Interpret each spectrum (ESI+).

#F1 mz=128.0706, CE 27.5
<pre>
55.0550: 63.6 <C4H7+ loss of C2H3NO2>
56.0502: 4.4 <C3H6N+ loss of C3H4O2>
74.0243: 22.8 <C2H4NO2+ loss of C4H6>
82.0656: 100.0 <C5H8N+ loss of CH2O2>
84.0813: 6.2 <C5H10N+ loss of CO2>
100.0760: 8.9 <C5H10NO+ loss of CO>
128.0705: 36.3 <precursor>
</pre>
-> Composition C6H10NO2+; not identified further.

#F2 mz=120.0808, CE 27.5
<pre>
56.0502: 3.9 <C3H6N+ loss of C5H4>
74.0607: 7.1
79.0547: 4.0 <C6H7+ loss of C2H3N>
91.0547: 7.4 <C7H7+ loss of CH3N>
92.0579: 3.5
93.0703: 15.3 <C7H9+ loss of HCN>
95.0495: 3.4
103.0545: 43.8 <C8H7+ loss of NH3>
105.0703: 3.2
120.0808: 100.0 <precursor>
</pre>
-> Composition C8H10N+; not identified further.

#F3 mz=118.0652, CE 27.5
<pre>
55.0550: 1.8
70.0657: 2.8
72.0814: 16.2
76.9335: 3.2
91.0547: 41.2 <C7H7+ loss of HCN>
95.0495: 2.0
118.0652: 100.0 <precursor>
</pre>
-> Composition C8H8N+; not identified further.

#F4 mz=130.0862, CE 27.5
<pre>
84.0813: 100.0 <C5H10N+ loss of CH2O2>
130.0862: 23.7 <precursor>
</pre>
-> C6H12NO2+; most likely C6H11NO2 as [M+H]+. No structure assigned. Likely class: Carboxylic acids and derivatives.
Possible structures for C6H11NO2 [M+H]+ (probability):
  Pipecolic acid, O=C(O)C1CCCCN1, p=0.19
  none of these, p=0.81

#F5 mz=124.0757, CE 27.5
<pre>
55.0550: 4.2 <C4H7+ loss of C3H3NO>
79.0548: 23.8 <C6H7+ loss of CH3NO>
80.0500: 10.7 <C5H6N+ loss of C2H4O>
81.0578: 20.2
81.0704: 17.7 <C6H9+ loss of HNCO>
82.0656: 7.0 <C5H8N+ loss of C2H2O>
94.0655: 6.8 <C6H8N+ loss of CH2O>
96.0447: 100.0 <C5H6NO+ loss of C2H4>
96.0811: 50.4 <C6H10N+ loss of CO>
97.0481: 4.0
106.0654: 9.8 <C7H8N+ loss of H2O>
112.0395: 5.7
124.0756: 83.6 <precursor>
</pre>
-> Composition C7H10NO+; not identified further.

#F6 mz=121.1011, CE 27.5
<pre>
53.0394: 5.6 <C4H5+ loss of C5H8>
55.0550: 5.3 <C4H7+ loss of C5H6>
79.0548: 46.1 <C6H7+ loss of C3H6>
91.0546: 24.6 <C7H7+ loss of C2H6>
93.0703: 76.2 <C7H9+ loss of C2H4>
95.0495: 10.3
103.0545: 14.1
105.0701: 100.0 <C8H9+ loss of CH4>
106.0780: 4.5
119.0857: 15.4
121.1012: 97.0 <precursor>
</pre>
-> Composition C9H13+; not identified further.

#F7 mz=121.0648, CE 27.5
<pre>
53.0394: 11.4 <C4H5+ loss of C4H4O>
91.0547: 39.6 <C7H7+ loss of CH2O>
93.0703: 45.9 <C7H9+ loss of CO>
95.0496: 19.1 <C6H7O+ loss of C2H2>
103.0545: 56.5 <C8H7+ loss of H2O>
105.0450: 5.9
121.0649: 100.0 <precursor>
</pre>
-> Composition C8H9O+; not identified further.

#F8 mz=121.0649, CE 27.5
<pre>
53.0394: 12.0 <C4H5+ loss of C4H4O>
77.0391: 3.3 <C6H5+ loss of C2H4O>
91.0547: 39.5 <C7H7+ loss of CH2O>
93.0703: 48.7 <C7H9+ loss of CO>
95.0496: 20.5 <C6H7O+ loss of C2H2>
103.0546: 56.9 <C8H7+ loss of H2O>
105.0450: 5.1
121.0649: 100.0 <precursor>
</pre>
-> Composition C8H9O+; not identified further.

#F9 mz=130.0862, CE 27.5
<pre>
84.0813: 100.0 <C5H10N+ loss of CH2O2>
130.0862: 23.7 <precursor>
</pre>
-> C6H12NO2+; most likely C6H11NO2 as [M+H]+. No structure assigned.
Possible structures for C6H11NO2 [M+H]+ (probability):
  Pipecolic acid, O=C(O)C1CCCCN1, p=0.31
  2-(aziridin-1-yl)butanoic acid, CCC(C(=O)O)N1CC1, p=0.04
  none of these, p=0.65

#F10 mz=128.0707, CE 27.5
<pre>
55.0550: 63.5 <C4H7+ loss of C2H3NO2>
56.0503: 5.1 <C3H6N+ loss of C3H4O2>
70.0248: 8.6
70.0288: 4.6 <C3H4NO+ loss of C3H6O>
74.0244: 24.3 <C2H4NO2+ loss of C4H6>
82.0657: 100.0 <C5H8N+ loss of CH2O2>
83.0609: 4.5
84.0813: 15.4 <C5H10N+ loss of CO2>
100.0760: 10.9 <C5H10NO+ loss of CO>
111.0920: 4.3
128.0706: 40.8 <precursor>
</pre>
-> Composition C6H10NO2+; not identified further.
Possible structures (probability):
  O=C(O)C1=NCCCC1 as [M+H]+, p=0.31
  Isoguvacine, O=C(O)C1=CCNCC1 as [M+H]+, p=0.07
  O=C(O)C1CCC(O)CN1 as [M+H-H2O]+, p=0.04
  4-Methylene-proline, C=C1CNC(C(=O)O)C1 as [M+H]+, p=0.04
  none of these, p=0.54

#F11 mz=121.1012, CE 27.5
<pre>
53.0393: 11.8 <C4H5+ loss of C5H8>
55.0549: 4.6 <C4H7+ loss of C5H6>
65.0391: 4.5 <C5H5+ loss of C4H8>
67.0549: 5.7 <C5H7+ loss of C4H6>
79.0548: 49.3 <C6H7+ loss of C3H6>
91.0546: 39.0 <C7H7+ loss of C2H6>
93.0703: 94.9 <C7H9+ loss of C2H4>
94.0654: 5.1
95.0495: 17.3
103.0545: 20.7
105.0449: 4.5
105.0701: 100.0 <C8H9+ loss of CH4>
106.0781: 5.1
119.0856: 14.0
121.1012: 98.6 <precursor>
</pre>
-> Composition C9H13+; not identified further.
Possible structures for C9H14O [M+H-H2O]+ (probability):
  cyclonona-2,6-dien-1-ol, OC1C=CCCC=CCC1, p=0.06
  nona-3,5,7-trien-2-ol, CC=CC=CC=CC(C)O, p=0.03
  none of these, p=0.91

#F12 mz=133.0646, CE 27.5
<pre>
53.0393: 3.9 <C4H5+ loss of C5H4O>
79.0548: 15.1 <C6H7+ loss of C3H2O>
91.0546: 8.2 <C7H7+ loss of C2H2O>
95.0495: 3.6 <C6H7O+ loss of C3H2>
103.0544: 8.6 <C8H7+ loss of CH2O>
105.0701: 66.1 <C8H9+ loss of CO>
115.0544: 3.5 <C9H7+ loss of H2O>
118.0781: 2.8
131.0854: 2.7
133.0647: 100.0 <precursor>
</pre>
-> C9H9O+; most likely C9H8O as [M+H]+. No structure assigned.
Possible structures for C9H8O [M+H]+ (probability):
  6-methyl-1-benzofuran, Cc1ccc2ccoc2c1, p=0.04
  4-Methylbenzofuran, Cc1cccc2occc12, p=0.03
  5-methyl-1-benzofuran, Cc1ccc2occc2c1, p=0.03
  none of these, p=0.90

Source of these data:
Organism listed for the study: Pithecellobium dulce
MS platform: Q Exactive
Data set: Reference metabolome of Pithecellobium dulce, several tissues, redundant spectra removed
